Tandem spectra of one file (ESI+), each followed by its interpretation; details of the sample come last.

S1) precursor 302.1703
m/z 97.028: 39
m/z 98.060: 27
m/z 99.044: 27
m/z 102.091: 133 [C5H12NO+]
m/z 112.087: 25
m/z 123.117: 24
m/z 144.066: 37
m/z 145.049: 25
m/z 169.061: 37
m/z 173.081: 34
m/z 187.093: 44
m/z 192.113: 25
m/z 202.107: 34
m/z 222.062: 94
m/z 238.119: 178 [C11H16N3O3+ loss of C2H8O2]
m/z 256.129: 999 [C11H18N3O4+ loss of C2H6O]
m/z 284.160: 631 [C13H22N3O4+ loss of H2O]
m/z 302.169: 432 [C13H24N3O5+ precursor]
Interpretation: Level 4: C13H23N3O5 | [M+H]+. RT = 0.5 min

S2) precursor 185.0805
m/z 79.054: 388 [C6H7+]
m/z 81.034: 179 [C5H5O+]
m/z 85.029: 747 [C4H5O2+]
m/z 93.070: 404 [C7H9+ loss of C2H4O4]
m/z 95.049: 233 [C6H7O+ loss of C3H6O3]
m/z 97.065: 350 [C6H9O+ loss of C3H4O3]
m/z 107.049: 366 [C7H7O+ loss of C2H6O3]
m/z 109.065: 164 [C7H9O+ loss of C2H4O3]
m/z 111.044: 226 [C6H7O2+ loss of C3H6O2]
m/z 111.080: 317 [C7H11O+ loss of C2H2O3]
m/z 121.065: 999 [C8H9O+ loss of CH2O2 + H2O]
m/z 125.060: 715 [C7H9O2+ loss of C2H4O2]
m/z 126.091: 189
m/z 139.075: 443 [C8H11O2+ loss of CH2O2]
m/z 149.060: 428 [C9H9O2+ loss of 2 H2O]
m/z 153.055: 353 [C8H9O3+ loss of CH4O]
m/z 167.070: 456 [C9H11O3+ loss of H2O]
m/z 185.080: 680 [C9H13O4+ precursor]
Interpretation: The ion is C9H13O4+. Estimated probability 0.94. RT = 0.6 min

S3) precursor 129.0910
m/z 81.070: 25
m/z 83.049: 98 [C5H7O+ loss of C2H6O]
m/z 83.086: 999 [C6H11+ loss of CH2O2]
m/z 87.080: 60 [C5H11O+ loss of C2H2O]
m/z 93.070: 69 [C7H9+ loss of 2 H2O]
m/z 101.060: 68 [C5H9O2+ loss of C2H4]
m/z 111.044: 75
m/z 111.080: 222 [C7H11O+ loss of H2O]
m/z 129.091: 177 [C7H13O2+ precursor]
Interpretation: C7H13O2+; most likely C7H12O2 as [M+H]+. No structure assigned. Estimated probability 0.96. RT = 2.0 min

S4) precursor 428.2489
m/z 81.034: 61 [C5H5O+]
m/z 83.049: 174 [C5H7O+]
m/z 87.044: 572 [C4H7O2+]
m/z 89.060: 999 [C4H9O2+]
m/z 99.044: 427 [C5H7O2+]
m/z 107.070: 74 [C4H11O3+]
m/z 111.044: 371 [C6H7O2+]
m/z 113.060: 54 [C6H9O2+]
m/z 125.060: 127 [C7H9O2+]
m/z 129.054: 105 [C6H9O3+]
m/z 131.070: 91 [C6H11O3+]
m/z 133.086: 453 [C6H13O3+]
m/z 137.060: 54 [C8H9O2+]
m/z 155.070: 308 [C8H11O3+]
m/z 173.080: 91 [C8H13O4+]
m/z 177.112: 83 [C8H17O4+]
m/z 261.134: 134
m/z 411.222: 690 [C18H35O10+ loss of NH3]
Interpretation: C18H38NO10+; most likely C18H34O10 as [M+NH4]+. No structure assigned. Estimated probability 0.98. RT = 2.4 min

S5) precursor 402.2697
m/z 87.044: 61 [C4H7O2+]
m/z 89.060: 999 [C4H9O2+]
m/z 133.086: 608 [C6H13O3+]
m/z 137.060: 42 [C8H9O2+]
m/z 177.112: 131 [C8H17O4+]
m/z 231.055: 38
m/z 232.057: 21
m/z 239.149: 33
m/z 283.175: 23
m/z 287.080: 21
m/z 327.202: 223 [C14H31O8+ loss of C3H9NO]
m/z 331.114: 36
m/z 384.087: 28
m/z 385.243: 134 [C17H37O9+ loss of NH3]
Interpretation: C17H40NO9+; most likely C17H36O9 as [M+NH4]+. No structure assigned. Estimated probability 0.95. RT = 2.6 min.
Ranked candidates for C17H36O9 [M+NH4]+: COCCOCCOCCOCCOCCOCCOCCOCCO 0.23; OCCOCCOCCOCCCOCCOCCOCCOCCO (in silico) 0.06; OCCOCCOCCCOCCOCCOCCOCCOCCO (in silico) 0.03; other 0.68

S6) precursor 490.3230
m/z 87.044: 93 [C4H7O2+]
m/z 89.060: 999 [C4H9O2+]
m/z 133.086: 544 [C6H13O3+]
m/z 177.112: 123 [C8H17O4+]
m/z 221.137: 23
m/z 371.227: 21
m/z 415.253: 132 [C18H39O10+ loss of C3H9NO]
m/z 473.294: 48 [C21H45O11+ loss of NH3]
Interpretation: C21H48NO11+; most likely C21H44O11 as [M+NH4]+. No structure assigned. Estimated probability 0.98. RT = 2.9 min.
Ranked candidates for C21H44O11 [M+NH4]+: COCCOCCOCCOCCOCCOCCOCCOCCOCCOCCO 0.30; OCCOCCOCCOCCOCCCOCCOCCOCCOCCOCCO (in silico) 0.03; CC(O)COCCOCCOCCOCCOCCOCCOCCOCCOCCO 0.03; other 0.64

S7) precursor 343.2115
m/z 81.070: 221 [C6H9+]
m/z 95.049: 209 [C6H7O+]
m/z 95.086: 435 [C7H11+]
m/z 97.101: 194 [C7H13+]
m/z 99.044: 225 [C5H7O2+]
m/z 109.065: 599 [C7H9O+]
m/z 125.060: 265 [C7H9O2+]
m/z 125.096: 257
m/z 131.086: 186 [C10H11+]
m/z 133.028: 465 [C8H5O2+]
m/z 135.080: 160
m/z 137.060: 600 [C8H9O2+]
m/z 159.081: 162 [C11H11O+]
m/z 165.055: 283 [C9H9O3+]
m/z 166.063: 488 [C9H10O3+•]
m/z 181.049: 999 [C9H9O4+]
m/z 271.096: 168
m/z 325.143: 333
Interpretation: The ion is C18H31O6+. This ion alone may not settle the call. Estimated probability 0.90. RT = 3.6 min

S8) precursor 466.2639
m/z 81.070: 270 [C6H9+]
m/z 83.086: 175 [C6H11+]
m/z 95.086: 247 [C7H11+]
m/z 97.101: 475 [C7H13+]
m/z 123.080: 709 [C8H11O+]
m/z 125.096: 719
m/z 151.075: 559 [C9H11O2+]
m/z 153.091: 158 [C9H13O2+]
m/z 171.101: 186 [C9H15O3+]
m/z 189.112: 721 [C9H17O4+]
m/z 204.138: 242 [C13H18NO+]
m/z 225.112: 150 [C12H17O4+]
m/z 227.128: 993 [C12H19O4+]
m/z 243.123: 213 [C12H19O5+]
m/z 245.138: 999 [C12H21O5+]
m/z 287.149: 865 [C14H23O6+]
m/z 413.218: 882 [C21H33O8+ loss of 2 H2O + NH3]
m/z 431.227: 589 [C21H35O9+ loss of H2O + NH3]
Interpretation: The ion is C21H40NO10+. Estimated probability 1.00. RT = 3.8 min

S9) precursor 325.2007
m/z 81.070: 579 [C6H9+]
m/z 83.049: 387
m/z 93.070: 484 [C7H9+]
m/z 95.049: 453 [C6H7O+]
m/z 95.085: 720 [C7H11+]
m/z 97.065: 359 [C6H9O+]
m/z 99.044: 544 [C5H7O2+]
m/z 107.085: 471 [C8H11+]
m/z 109.101: 394 [C8H13+]
m/z 119.085: 359 [C9H11+]
m/z 123.080: 549 [C8H11O+]
m/z 125.096: 400
m/z 135.080: 454
m/z 137.096: 539 [C9H13O+]
m/z 165.091: 357 [C10H13O2+]
m/z 289.180: 719 [C18H25O3+ loss of 2 H2O]
m/z 307.190: 685 [C18H27O4+ loss of H2O]
m/z 325.200: 999 [C18H29O5+ precursor]
Interpretation: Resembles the [M+H-2H2O]+ spectrum of FA 18:2;O3 (m/z 293.2111); the precursor differs by +O2. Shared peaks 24, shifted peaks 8. Ion formula C18H29O5+. The link is tentative. RT = 3.9 min

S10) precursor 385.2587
m/z 79.054: 97 [C6H7+]
m/z 81.070: 147 [C6H9+]
m/z 83.086: 175 [C6H11+]
m/z 93.070: 139 [C7H9+]
m/z 95.086: 999 [C7H11+]
m/z 97.101: 323 [C7H13+]
m/z 99.080: 113 [C6H11O+]
m/z 107.086: 105 [C8H11+]
m/z 109.101: 358 [C8H13+]
m/z 111.080: 93 [C7H11O+]
m/z 125.096: 308
m/z 139.112: 123 [C9H15O+]
m/z 151.112: 109 [C10H15O+]
m/z 173.117: 107 [C9H17O3+]
m/z 189.112: 133 [C9H17O4+]
m/z 229.143: 101 [C12H21O4+]
m/z 275.200: 97 [C18H27O2+]
m/z 293.211: 306 [C18H29O3+ loss of C3H8O3]
Interpretation: Tentative composition C21H37O6+. Estimated probability 0.74. RT = 4.2 min

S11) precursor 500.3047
m/z 81.034: 51 [C5H5O+]
m/z 81.070: 54 [C6H9+]
m/z 85.029: 999 [C4H5O2+]
m/z 89.060: 77 [C4H9O2+]
m/z 93.070: 74 [C7H9+]
m/z 95.049: 77 [C6H7O+]
m/z 97.028: 184 [C5H5O2+]
m/z 99.044: 270 [C5H7O2+]
m/z 101.060: 54 [C5H9O2+]
m/z 107.085: 52 [C8H11+]
m/z 109.028: 131 [C6H5O2+]
m/z 109.065: 60 [C7H9O+]
m/z 119.086: 67 [C9H11+]
m/z 123.081: 65 [C8H11O+]
m/z 127.039: 337 [C6H7O3+]
m/z 145.050: 483 [C6H9O4+]
m/z 149.096: 54 [C10H13O+]
m/z 163.060: 77 [C6H11O5+]
Interpretation: C22H46NO11+; most likely C22H42O11 as [M+NH4]+. No structure assigned. Estimated probability 0.94. RT = 4.2 min

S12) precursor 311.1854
m/z 81.070: 477 [C6H9+]
m/z 85.065: 304 [C5H9O+]
m/z 93.070: 358 [C7H9+]
m/z 95.086: 821 [C7H11+]
m/z 97.065: 431 [C6H9O+]
m/z 107.086: 437 [C8H11+]
m/z 111.081: 283 [C7H11O+]
m/z 119.086: 323 [C9H11+]
m/z 121.101: 317 [C9H13+]
m/z 123.080: 999 [C8H11O+]
m/z 125.096: 482
m/z 149.096: 327 [C10H13O+]
m/z 167.107: 379 [C10H15O2+]
m/z 275.169: 349
m/z 275.197: 372
m/z 293.174: 292 [C17H25O4+ loss of H2O]
m/z 293.211: 452
m/z 311.184: 529 [C17H27O5+ precursor]
Interpretation: The ion is C17H27O5+. Estimated probability 0.96. RT = 4.3 min

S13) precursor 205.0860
m/z 93.070: 284 [C7H9+]
m/z 105.070: 322 [C8H9+]
m/z 107.085: 289 [C8H11+ loss of C4H2O3]
m/z 109.065: 420 [C7H9O+ loss of C5H4O2]
m/z 117.070: 334 [C9H9+ loss of C3H4O3]
m/z 119.085: 295 [C9H11+ loss of C3H2O3]
m/z 121.065: 376 [C8H9O+ loss of C4H4O2]
m/z 121.101: 223 [C9H13+ loss of C3O3]
m/z 131.085: 320 [C10H11+ loss of C2H2O3]
m/z 145.065: 306 [C10H9O+ loss of C2H4O2]
m/z 145.101: 863
m/z 147.080: 351 [C10H11O+ loss of C2H2O2]
m/z 149.023: 999 [C8H5O3+ loss of C4H8]
m/z 159.117: 682
m/z 163.112: 531
m/z 187.112: 527
m/z 197.013: 724
m/z 205.086: 434 [C12H13O3+ precursor]
Interpretation: The ion is C12H13O3+. Estimated probability 1.00. RT = 4.3 min.
Ranked candidates for C12H14O4 [M+H-H2O]+: Monobutyl phthalate, CCCCOC(=O)c1ccccc1C(=O)O 0.16; other 0.84

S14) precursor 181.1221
m/z 79.054: 369 [C6H7+]
m/z 81.070: 125 [C6H9+]
m/z 91.054: 153 [C7H7+ loss of C4H10O2]
m/z 93.070: 999 [C7H9+ loss of C4H8O2]
m/z 95.049: 131 [C6H7O+ loss of C5H10O]
m/z 107.086: 636 [C8H11+ loss of C3H6O2]
m/z 111.044: 188 [C6H7O2+ loss of C5H10]
m/z 117.070: 117 [C9H9+ loss of C2H8O2]
m/z 119.086: 118 [C9H11+ loss of C2H6O2]
m/z 121.065: 138 [C8H9O+ loss of C3H8O]
m/z 121.101: 865 [C9H13+ loss of C2H4O2]
m/z 125.060: 120 [C7H9O2+ loss of C4H8]
m/z 135.080: 590
m/z 135.117: 258 [C10H15+ loss of CH2O2]
m/z 145.101: 123 [C11H13+ loss of 2 H2O]
m/z 163.075: 219
m/z 163.112: 333 [C11H15O+ loss of H2O]
m/z 181.122: 323 [C11H17O2+ precursor]
Interpretation: The ion is C11H17O2+. Estimated probability 1.00. RT = 4.3 min

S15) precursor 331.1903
m/z 81.070: 59 [C6H9+]
m/z 107.086: 27
m/z 145.065: 72 [C10H9O+]
m/z 157.065: 41 [C11H9O+]
m/z 157.101: 54 [C12H13+]
m/z 159.117: 31
m/z 161.096: 32
m/z 171.080: 88 [C12H11O+]
m/z 175.112: 30
m/z 183.080: 27
m/z 203.106: 999 [C13H15O2+]
m/z 215.107: 98 [C14H15O2+]
m/z 227.143: 72 [C16H19O+]
m/z 267.175: 36
m/z 285.185: 53 [C19H25O2+ loss of CH2O2]
m/z 313.180: 55 [C20H25O3+ loss of H2O]
m/z 313.217: 51
m/z 331.190: 662 [C20H27O4+ precursor]
Interpretation: The ion is C20H27O4+. Estimated probability 1.00. RT = 4.3 min

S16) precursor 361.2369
m/z 81.070: 371 [C6H9+]
m/z 93.070: 273 [C7H9+]
m/z 105.070: 237 [C8H9+]
m/z 107.085: 405 [C8H11+]
m/z 109.065: 405 [C7H9O+]
m/z 109.101: 314 [C8H13+]
m/z 111.080: 242 [C7H11O+]
m/z 121.101: 334 [C9H13+]
m/z 125.060: 516 [C7H9O2+]
m/z 125.096: 315
m/z 133.101: 327 [C10H13+]
m/z 135.117: 218 [C10H15+]
m/z 145.101: 265 [C11H13+]
m/z 149.096: 266 [C10H13O+]
m/z 183.101: 225 [C10H15O3+]
m/z 209.117: 999 [C12H17O3+]
m/z 343.226: 218 [C22H31O3+ loss of H2O]
m/z 361.237: 612 [C22H33O4+ precursor]
Interpretation: The ion is C22H33O4+. Estimated probability 1.00. RT = 4.4 min

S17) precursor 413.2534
m/z 79.054: 167 [C6H7+]
m/z 81.070: 659 [C6H9+]
m/z 83.086: 414 [C6H11+]
m/z 91.054: 126 [C7H7+]
m/z 93.070: 228 [C7H9+]
m/z 95.086: 155 [C7H11+]
m/z 97.101: 856 [C7H13+]
m/z 107.085: 304 [C8H11+]
m/z 109.101: 139 [C8H13+]
m/z 111.080: 152 [C7H11O+]
m/z 123.117: 999 [C9H15+]
m/z 125.096: 907
m/z 133.101: 371 [C10H13+]
m/z 187.133: 284 [C10H19O3+]
m/z 189.112: 520 [C9H17O4+]
m/z 227.128: 357 [C12H19O4+]
m/z 285.132: 135
m/z 413.255: 926 [C22H37O7+ precursor]
Interpretation: Tentative composition C22H37O7+. Estimated probability 0.64. RT = 4.7 min

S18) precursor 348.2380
m/z 81.070: 35
m/z 83.086: 123 [C6H11+]
m/z 91.054: 48 [C7H7+]
m/z 93.070: 65 [C7H9+]
m/z 95.085: 74 [C7H11+]
m/z 97.101: 411 [C7H13+]
m/z 107.085: 63 [C8H11+]
m/z 109.065: 49 [C7H9O+]
m/z 119.085: 178 [C9H11+]
m/z 125.096: 631
m/z 127.111: 40
m/z 135.080: 49
m/z 143.107: 114 [C8H15O2+]
m/z 153.091: 66 [C9H13O2+]
m/z 171.101: 221 [C9H15O3+]
m/z 189.112: 999 [C9H17O4+]
m/z 302.177: 52
m/z 313.201: 275 [C17H29O5+ loss of H2O + NH3]
Interpretation: The ion is C17H34NO6+. Estimated probability 1.00. RT = 4.7 min

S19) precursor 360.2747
m/z 105.070: 136 [C8H9+]
m/z 107.086: 159 [C8H11+]
m/z 109.065: 601 [C7H9O+]
m/z 111.080: 113 [C7H11O+]
m/z 125.096: 139
m/z 127.111: 192 [C8H15O+]
m/z 155.107: 335 [C9H15O2+]
m/z 163.111: 122 [C11H15O+]
m/z 175.112: 253 [C12H15O+]
m/z 175.148: 158 [C13H19+]
m/z 189.112: 83 [C9H17O4+]
m/z 193.122: 84 [C12H17O2+]
m/z 193.158: 249 [C13H21O+]
m/z 211.169: 319 [C13H23O2+]
m/z 243.174: 87 [C17H23O+]
m/z 261.186: 216 [C17H25O2+ loss of C2H13NO3]
m/z 279.195: 999 [C17H27O3+ loss of C2H11NO2]
m/z 297.206: 130 [C17H29O4+ loss of C2H9NO]
Interpretation: Formula only (level 4): ion C19H38NO5+; adduct uncertain. RT = 4.9 min

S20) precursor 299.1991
m/z 81.070: 100 [C6H9+]
m/z 83.086: 78 [C6H11+]
m/z 93.070: 58 [C7H9+]
m/z 95.086: 155 [C7H11+]
m/z 97.101: 72 [C7H13+]
m/z 99.080: 344 [C6H11O+]
m/z 109.101: 145 [C8H13+]
m/z 119.085: 82 [C9H11+]
m/z 121.101: 58 [C9H13+]
m/z 123.117: 68 [C9H15+]
m/z 133.101: 60 [C10H13+]
m/z 145.101: 786 [C11H13+]
m/z 147.117: 70 [C11H15+]
m/z 189.164: 84 [C14H21+]
m/z 207.174: 50 [C14H23O+ loss of C6H4O]
m/z 243.196: 69
m/z 253.195: 36 [C19H25+ loss of CH2O2]
m/z 299.199: 999 [C20H27O2+ precursor]
Interpretation: The ion is C20H27O2+. Estimated probability 1.00. RT = 4.9 min

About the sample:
Source given for the study: Homo sapiens
Mass spectrometer: Q Exactive
Setting: house
Material: surface swab
Extract: ethanol
Study: Homechem LCMS data
